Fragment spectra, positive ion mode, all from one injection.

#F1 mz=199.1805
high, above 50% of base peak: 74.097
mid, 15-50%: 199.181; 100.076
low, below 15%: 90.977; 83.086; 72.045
Likely formula C11H22N2O ([M+H]+, ion C11H23N2O+). Class: Organic carbonic acids and derivatives. (p = 0.95). tR 897 s.
Annotated peaks: 72.045 C3H6NO+ loss of C8H17N; 74.097 C4H12N+ loss of C7H11NO; 83.086 C6H11+ loss of C5H12N2O; 100.076 C5H10NO+ loss of C6H13N; 199.181 precursor
Ranked candidates for C11H22N2O [M+H]+: 3-cyclohexyl-1,1-diethylurea, CCN(CC)C(=O)NC1CCCCC1, p=0.20; not listed, p=0.80

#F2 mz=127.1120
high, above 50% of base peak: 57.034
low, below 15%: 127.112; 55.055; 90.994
Likely formula C8H14O ([M+H]+, ion C8H15O+). (p = 0.91). tR 894 s.
Annotated peaks: 55.055 C4H7+ loss of C4H8O; 57.034 C3H5O+ loss of C5H10; 127.112 precursor
Ranked candidates for C8H14O [M+H]+: 2-ethyl-2-hexenal, CCCC=C(C=O)CC, p=0.26; 2-methyl-3-prop-1-ynoxybutane, CC#COC(C)C(C)C, p=0.04; not listed, p=0.70

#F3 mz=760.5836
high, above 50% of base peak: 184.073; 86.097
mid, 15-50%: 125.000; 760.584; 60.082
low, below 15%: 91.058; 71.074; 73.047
Level 3: PC 34:1 | C42H82NO8P | [M+H]+. tR 897 s.
Annotated peaks: 60.082 C3H10N+; 86.097 C5H12N+; 125.000 C2H6O4P+; 184.073 C5H15NO4P+; 760.584 precursor

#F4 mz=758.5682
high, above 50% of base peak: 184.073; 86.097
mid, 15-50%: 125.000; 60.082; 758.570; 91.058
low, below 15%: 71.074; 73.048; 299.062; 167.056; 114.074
phosphatidylcholine; PC 34:2; C42H80NO8P; [M+H]+. tR 897 s.
Annotated peaks: 60.082 C3H10N+; 86.097 C5H12N+; 125.000 C2H6O4P+; 184.073 C5H15NO4P+; 758.570 precursor

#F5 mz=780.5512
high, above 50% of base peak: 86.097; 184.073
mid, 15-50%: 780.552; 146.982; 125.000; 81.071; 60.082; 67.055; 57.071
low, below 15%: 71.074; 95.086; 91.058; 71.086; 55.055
[M+Na]+ of PC 34:2, C42H80NO8P. This ion alone may not settle the call. (p = 0.93). tR 897 s.
Annotated peaks: 55.055 C4H7+; 57.071 C4H9+; 60.082 C3H10N+; 67.055 C5H7+; 71.086 C5H11+; 81.071 C6H9+; 86.097 C5H12N+; 95.086 C7H11+; 146.982 C2H5NaO4P+; 780.552 precursor

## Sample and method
Sample origin: Mus musculus
Instrument: Q Exactive
Preparation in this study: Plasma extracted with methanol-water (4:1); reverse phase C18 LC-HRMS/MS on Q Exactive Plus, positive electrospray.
Health: healthy
Extract: methanol-water (4:1)
Material: blood plasma
Treatment: antibiotics
Method: C18 positive, Q Exactive Plus
Strain: C57Bl/6j
Project: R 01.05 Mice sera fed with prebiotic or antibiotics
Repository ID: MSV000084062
